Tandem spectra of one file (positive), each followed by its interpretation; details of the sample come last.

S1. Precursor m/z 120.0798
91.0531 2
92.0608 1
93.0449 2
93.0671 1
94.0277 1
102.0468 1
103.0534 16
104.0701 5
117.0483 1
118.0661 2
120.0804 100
The ion is C8H10N+. Retention time: 0.4 min.
Fragment ions: 120.0804 precursor; 103.0534 C8H7+ (NH3 lost); 91.0531 C7H7+ (CH3N lost)

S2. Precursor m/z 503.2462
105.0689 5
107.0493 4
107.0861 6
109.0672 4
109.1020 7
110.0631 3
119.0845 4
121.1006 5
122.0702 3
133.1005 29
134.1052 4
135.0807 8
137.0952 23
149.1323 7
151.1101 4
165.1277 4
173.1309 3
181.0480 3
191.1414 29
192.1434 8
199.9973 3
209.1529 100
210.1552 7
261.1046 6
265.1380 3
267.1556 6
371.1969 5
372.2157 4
C24H39O11+; most likely C24H38O11 as [M+H]+. No structure assigned. Likely class: Fatty Acyls. Retention time: 2.8 min.
Fragment ions: 267.1556 C15H23O4+; 209.1529 C13H21O2+; 191.1414 C13H19O+; 151.1101 C10H15O+; 149.1323 C11H17+; 137.0952 C9H13O+; 135.0807 C9H11O+; 133.1005 C10H13+; 121.1006 C9H13+; 109.1020 C8H13+; 107.0861 C8H11+; 105.0689 C8H9+
Chance of each structure for C24H38O11 [M+H]+: 25% CC1=C(C=CC(C)OC2OC(COC3OCC(O)C(O)C3O)C(O)C(O)C2O)C(C)(C)CC(=O)C1; 7% CC1=CC(=O)CC(C)(C)C1C=CC(C)OC1OC(COC2OC(CO)C(O)C2O)C(O)C(O)C1O; 5% CC1=C(C=CC(C)OC2OC(CO)C(O)C(O)C2OC2OCC(O)(CO)C2O)C(C)(C)CC(=O)C1; 3% 3-Oxo-alpha-ionol 9-[apiosyl-(1->6)-glucoside], CC1=CC(=O)CC(C)(C)C1C=CC(C)OC1OC(COC2OCC(O)(CO)C2O)C(O)C(O)C1O; 60% not listed

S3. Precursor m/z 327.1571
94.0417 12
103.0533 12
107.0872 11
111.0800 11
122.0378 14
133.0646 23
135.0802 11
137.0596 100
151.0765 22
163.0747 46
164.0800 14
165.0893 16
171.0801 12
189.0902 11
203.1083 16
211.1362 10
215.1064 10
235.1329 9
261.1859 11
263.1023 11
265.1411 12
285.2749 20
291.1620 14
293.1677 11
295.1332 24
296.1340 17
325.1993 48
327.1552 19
The ion is C20H23O4+. Retention time: 3.2 min.
Fragment ions: 327.1552 precursor; 295.1332 C19H19O3+ (CH4O lost); 263.1023 C18H15O2+ (C2H8O2 lost); 235.1329 C14H19O3+ (C6H4O lost); 215.1064 C14H15O2+; 189.0902 C12H13O2+; 171.0801 C12H11O+; 165.0893 C10H13O2+; 163.0747 C10H11O2+; 137.0596 C8H9O2+; 135.0802 C9H11O+; 133.0646 C9H9O+; 111.0800 C7H11O+; 103.0533 C8H7+
Chance of each structure: 30% Secoisolariciresinol, COc1cc(CC(CO)C(CO)Cc2ccc(O)c(OC)c2)ccc1O as [M+H-2H2O]+; 8% CC=Cc1cc(OC)c2c(c1)C(C)C(c1ccc(O)c(OC)c1)O2 as [M+H]+; 3% CC=Cc1cc(OC)c2c(c1)C(C)C(c1ccc(OC)c(O)c1)O2 as [M+H]+; 59% not listed

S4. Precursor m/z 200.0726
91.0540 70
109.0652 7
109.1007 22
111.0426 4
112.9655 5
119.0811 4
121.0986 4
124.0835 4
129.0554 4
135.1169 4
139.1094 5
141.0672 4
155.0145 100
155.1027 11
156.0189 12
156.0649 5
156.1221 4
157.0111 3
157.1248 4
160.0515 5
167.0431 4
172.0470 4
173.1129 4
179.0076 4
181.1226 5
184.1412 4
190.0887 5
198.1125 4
The ion is C9H14NO2S+. Likely class: Benzene and substituted derivatives. Retention time: 3.7 min.
Fragment ions: 155.0145 C7H7O2S+ (C2H7N lost); 111.0426 C6H7O2+ (C3H7NS lost); 109.1007 C8H13+ (CHNO2S lost); 109.0652 C7H9O+ (C2H5NOS lost); 91.0540 C7H7+

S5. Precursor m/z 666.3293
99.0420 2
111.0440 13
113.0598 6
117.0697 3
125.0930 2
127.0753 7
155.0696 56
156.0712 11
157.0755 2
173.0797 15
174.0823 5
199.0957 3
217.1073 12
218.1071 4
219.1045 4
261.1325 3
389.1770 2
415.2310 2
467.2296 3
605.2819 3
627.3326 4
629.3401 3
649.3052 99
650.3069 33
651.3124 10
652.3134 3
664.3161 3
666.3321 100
C30H52NO15+; most likely C30H48O15 as [M+NH4]+. No structure assigned. Likely class: Carboxylic acids and derivatives. Retention time: 4.8 min.
Fragment ions: 666.3321 precursor; 649.3052 C30H49O15+ (NH3 lost); 217.1073 C10H17O5+; 173.0797 C8H13O4+; 155.0696 C8H11O3+; 127.0753 C7H11O2+; 113.0598 C6H9O2+; 111.0440 C6H7O2+
Chance of each structure for C30H48O15 [M+NH4]+: 21% O=C1CCCCC(=O)OCCOCCOC(=O)CCCCC(=O)OCCOCCOC(=O)CCCCC(=O)OCCOCCO1 (in silico); 79% not listed

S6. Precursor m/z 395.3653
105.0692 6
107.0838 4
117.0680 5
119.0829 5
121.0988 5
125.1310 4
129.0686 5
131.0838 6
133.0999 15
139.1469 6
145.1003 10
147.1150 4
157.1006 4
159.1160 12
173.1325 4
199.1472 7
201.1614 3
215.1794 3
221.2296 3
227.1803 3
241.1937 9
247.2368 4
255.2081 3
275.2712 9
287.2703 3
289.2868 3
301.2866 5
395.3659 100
The ion is C29H47+. Likely class: Steroids and steroid derivatives. Retention time: 7.2 min.
Fragment ions: 395.3659 precursor; 301.2866 C22H37+ (C7H10 lost); 289.2868 C21H37+; 287.2703 C21H35+; 275.2712 C20H35+; 255.2081 C19H27+; 241.1937 C18H25+; 227.1803 C17H23+; 215.1794 C16H23+; 201.1614 C15H21+; 199.1472 C15H19+; 173.1325 C13H17+; 159.1160 C12H15+; 157.1006 C12H13+; 147.1150 C11H15+; 145.1003 C11H13+; 139.1469 C10H19+; 133.0999 C10H13+; 131.0838 C10H11+; 129.0686 C10H9+; 125.1310 C9H17+; 121.0988 C9H13+; 119.0829 C9H11+; 117.0680 C9H9+; 107.0838 C8H11+; 105.0692 C8H9+

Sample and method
Sample origin: Homo sapiens
Instrument: maXis
Sample metadata: material: skin swab
Dataset: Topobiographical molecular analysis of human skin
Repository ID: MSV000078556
